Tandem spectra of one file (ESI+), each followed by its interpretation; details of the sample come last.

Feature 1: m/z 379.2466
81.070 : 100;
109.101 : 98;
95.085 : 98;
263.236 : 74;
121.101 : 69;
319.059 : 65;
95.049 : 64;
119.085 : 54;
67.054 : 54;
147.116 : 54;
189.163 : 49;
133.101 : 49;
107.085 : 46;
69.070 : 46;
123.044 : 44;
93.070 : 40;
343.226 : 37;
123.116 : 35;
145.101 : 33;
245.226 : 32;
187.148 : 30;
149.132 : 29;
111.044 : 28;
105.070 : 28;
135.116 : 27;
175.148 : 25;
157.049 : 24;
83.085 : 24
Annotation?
Ion C22H35O5+, likely [M+H]+ of C22H34O5; structure open. RT 5.4 min.
Annotated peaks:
343.226 = C22H31O3+ (2 H2O lost)
263.236 = C18H31O+
245.226 = C18H29+
189.163 = C14H21+
187.148 = C14H19+
175.148 = C13H19+
157.049 = C7H9O4+
149.132 = C11H17+
147.116 = C11H15+
145.101 = C11H13+
135.116 = C10H15+
133.101 = C10H13+
123.116 = C9H15+
123.044 = C7H7O2+
119.085 = C9H11+
111.044 = C6H7O2+
109.101 = C8H13+
107.085 = C8H11+
105.070 = C8H9+
95.085 = C7H11+
95.049 = C6H7O+
93.070 = C7H9+
83.085 = C6H11+
81.070 = C6H9+
69.070 = C5H9+
67.054 = C5H7+

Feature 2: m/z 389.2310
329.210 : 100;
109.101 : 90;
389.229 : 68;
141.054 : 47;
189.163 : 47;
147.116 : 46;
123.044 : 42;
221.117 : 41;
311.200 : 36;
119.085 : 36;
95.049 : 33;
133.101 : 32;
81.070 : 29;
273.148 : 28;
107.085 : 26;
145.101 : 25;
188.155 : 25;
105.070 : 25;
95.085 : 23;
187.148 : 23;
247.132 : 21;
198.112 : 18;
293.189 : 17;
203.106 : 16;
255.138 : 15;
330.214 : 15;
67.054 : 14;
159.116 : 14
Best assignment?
Unknown. RT 5.5 min.

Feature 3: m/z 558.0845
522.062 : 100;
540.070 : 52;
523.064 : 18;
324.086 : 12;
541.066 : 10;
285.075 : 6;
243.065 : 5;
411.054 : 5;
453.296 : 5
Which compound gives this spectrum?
No confident match or formula. RT 5.5 min.

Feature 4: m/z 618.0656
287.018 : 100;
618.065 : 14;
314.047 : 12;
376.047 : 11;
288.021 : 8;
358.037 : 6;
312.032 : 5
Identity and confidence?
Unassigned. RT 5.5 min.

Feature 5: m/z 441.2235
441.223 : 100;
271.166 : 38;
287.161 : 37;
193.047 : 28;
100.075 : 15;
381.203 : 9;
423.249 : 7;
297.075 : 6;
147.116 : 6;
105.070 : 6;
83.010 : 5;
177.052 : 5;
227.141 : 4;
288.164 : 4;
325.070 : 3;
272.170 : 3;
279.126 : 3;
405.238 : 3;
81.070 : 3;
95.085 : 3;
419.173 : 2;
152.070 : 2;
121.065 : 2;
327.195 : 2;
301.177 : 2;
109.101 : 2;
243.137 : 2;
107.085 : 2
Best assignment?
Ion C24H34NaO6+, likely [M+Na]+ of C24H34O6; structure open. RT 5.5 min.
Annotated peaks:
441.223 = precursor
381.203 = C22H30NaO4+ (C2H4O2 lost)
327.195 = C21H27O3+
301.177 = C17H26NaO3+
287.161 = C16H24NaO3+
271.166 = C16H24NaO2+
243.137 = C16H19O2+
227.141 = C14H20NaO+
193.047 = C8H10NaO4+
177.052 = C8H10NaO3+
147.116 = C11H15+
121.065 = C8H9O+
109.101 = C8H13+
107.085 = C8H11+
105.070 = C8H9+
95.085 = C7H11+
83.010 = C2H4NaO2+
81.070 = C6H9+

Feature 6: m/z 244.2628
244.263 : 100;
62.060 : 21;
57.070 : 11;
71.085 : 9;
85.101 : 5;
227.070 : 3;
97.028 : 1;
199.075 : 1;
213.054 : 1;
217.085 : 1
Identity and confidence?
Ion C15H34NO+, likely [M+H]+ of C15H33NO; structure open. RT 5.5 min.
Annotated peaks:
244.263 = precursor
85.101 = C6H13+
71.085 = C5H11+
62.060 = C2H8NO+
57.070 = C4H9+
Candidates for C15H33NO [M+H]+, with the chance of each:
2-(tridecan-2-ylamino)ethanol, CCCCCCCCCCCC(C)NCCO: 15%
something else: 85%

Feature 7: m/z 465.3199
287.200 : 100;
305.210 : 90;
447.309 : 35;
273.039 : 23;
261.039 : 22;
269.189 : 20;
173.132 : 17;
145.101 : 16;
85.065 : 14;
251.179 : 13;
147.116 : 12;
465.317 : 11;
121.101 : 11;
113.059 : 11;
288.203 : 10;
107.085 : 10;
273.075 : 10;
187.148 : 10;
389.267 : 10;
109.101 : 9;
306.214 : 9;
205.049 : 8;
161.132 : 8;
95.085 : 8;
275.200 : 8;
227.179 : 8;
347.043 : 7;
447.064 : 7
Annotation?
Composition C27H45O6+; not identified further. RT 5.5 min.
Annotated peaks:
465.317 = precursor
447.309 = C27H43O5+ (H2O lost)
389.267 = C24H37O4+ (C3H8O2 lost)
305.210 = C19H29O3+
287.200 = C19H27O2+
275.200 = C18H27O2+
251.179 = C19H23+
227.179 = C17H23+
205.049 = C11H9O4+
187.148 = C14H19+
173.132 = C13H17+
161.132 = C12H17+
147.116 = C11H15+
145.101 = C11H13+
113.059 = C6H9O2+
109.101 = C8H13+
107.085 = C8H11+
95.085 = C7H11+
85.065 = C5H9O+

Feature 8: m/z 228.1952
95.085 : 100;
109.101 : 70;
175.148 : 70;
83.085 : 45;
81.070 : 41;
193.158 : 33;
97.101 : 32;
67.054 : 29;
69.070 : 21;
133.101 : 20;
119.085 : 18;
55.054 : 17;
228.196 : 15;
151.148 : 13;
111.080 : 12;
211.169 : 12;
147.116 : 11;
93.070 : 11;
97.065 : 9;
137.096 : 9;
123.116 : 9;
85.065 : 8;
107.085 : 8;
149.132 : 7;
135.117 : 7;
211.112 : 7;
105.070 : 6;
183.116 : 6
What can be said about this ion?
Composition C13H26NO2+; not identified further. RT 5.5 min.
Annotated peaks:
228.196 = precursor
211.169 = C13H23O2+ (NH3 lost)
193.158 = C13H21O+ (H2O + NH3 lost)
175.148 = C13H19+ (2 H2O + NH3 lost)
151.148 = C11H19+ (C2H7NO2 lost)
149.132 = C11H17+ (C2H9NO2 lost)
147.116 = C11H15+ (C2H11NO2 lost)
135.117 = C10H15+ (C3H11NO2 lost)
133.101 = C10H13+ (C3H13NO2 lost)
123.116 = C9H15+
119.085 = C9H11+
111.080 = C7H11O+
109.101 = C8H13+
107.085 = C8H11+
105.070 = C8H9+
97.101 = C7H13+
97.065 = C6H9O+
95.085 = C7H11+
93.070 = C7H9+
85.065 = C5H9O+
83.085 = C6H11+
81.070 = C6H9+
69.070 = C5H9+
67.054 = C5H7+
55.054 = C4H7+

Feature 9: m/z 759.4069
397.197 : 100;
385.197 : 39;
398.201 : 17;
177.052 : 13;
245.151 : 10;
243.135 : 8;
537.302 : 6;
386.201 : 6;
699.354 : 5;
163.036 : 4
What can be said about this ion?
No confident match or formula. RT 5.5 min.

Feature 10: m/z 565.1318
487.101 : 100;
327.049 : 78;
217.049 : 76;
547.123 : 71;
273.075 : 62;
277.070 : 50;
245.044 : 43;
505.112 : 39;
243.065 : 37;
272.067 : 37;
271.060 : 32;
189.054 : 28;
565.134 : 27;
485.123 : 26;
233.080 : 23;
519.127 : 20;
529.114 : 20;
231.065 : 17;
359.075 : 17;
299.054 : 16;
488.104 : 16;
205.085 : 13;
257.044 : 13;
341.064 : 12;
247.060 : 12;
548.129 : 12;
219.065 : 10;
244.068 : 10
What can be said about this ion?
Composition C29H25O12+; not identified further. RT 5.5 min.
Annotated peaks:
565.134 = precursor
547.123 = C29H23O11+ (H2O lost)
519.127 = C28H23O10+ (CH2O2 lost)
505.112 = C27H21O10+ (C2H4O2 lost)
487.101 = C27H19O9+ (C2H6O3 lost)
485.123 = C28H21O8+ (CH4O4 lost)
359.075 = C18H15O8+
341.064 = C18H13O7+
327.049 = C17H11O7+
299.054 = C16H11O6+
277.070 = C14H13O6+
273.075 = C15H13O5+
272.067 = C15H12O5+•
271.060 = C15H11O5+
257.044 = C14H9O5+
247.060 = C13H11O5+
245.044 = C13H9O5+
243.065 = C14H11O4+
233.080 = C13H13O4+
231.065 = C13H11O4+
219.065 = C12H11O4+
217.049 = C12H9O4+
205.085 = C12H13O3+
189.054 = C11H9O3+

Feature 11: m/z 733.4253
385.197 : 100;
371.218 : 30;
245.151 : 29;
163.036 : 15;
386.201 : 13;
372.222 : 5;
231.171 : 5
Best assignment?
Not annotated. RT 5.5 min.

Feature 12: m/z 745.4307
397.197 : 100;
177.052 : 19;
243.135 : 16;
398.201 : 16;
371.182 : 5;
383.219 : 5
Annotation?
Unknown. RT 5.6 min.

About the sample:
Organism: Alternaria
Acquired on: Q Exactive
Preparation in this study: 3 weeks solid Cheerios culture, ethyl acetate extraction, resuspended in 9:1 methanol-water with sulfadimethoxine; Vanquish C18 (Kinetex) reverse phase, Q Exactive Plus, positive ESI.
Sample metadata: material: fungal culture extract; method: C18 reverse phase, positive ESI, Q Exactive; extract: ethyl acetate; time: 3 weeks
Dataset: Chemical and Genetic Fungal Diversity
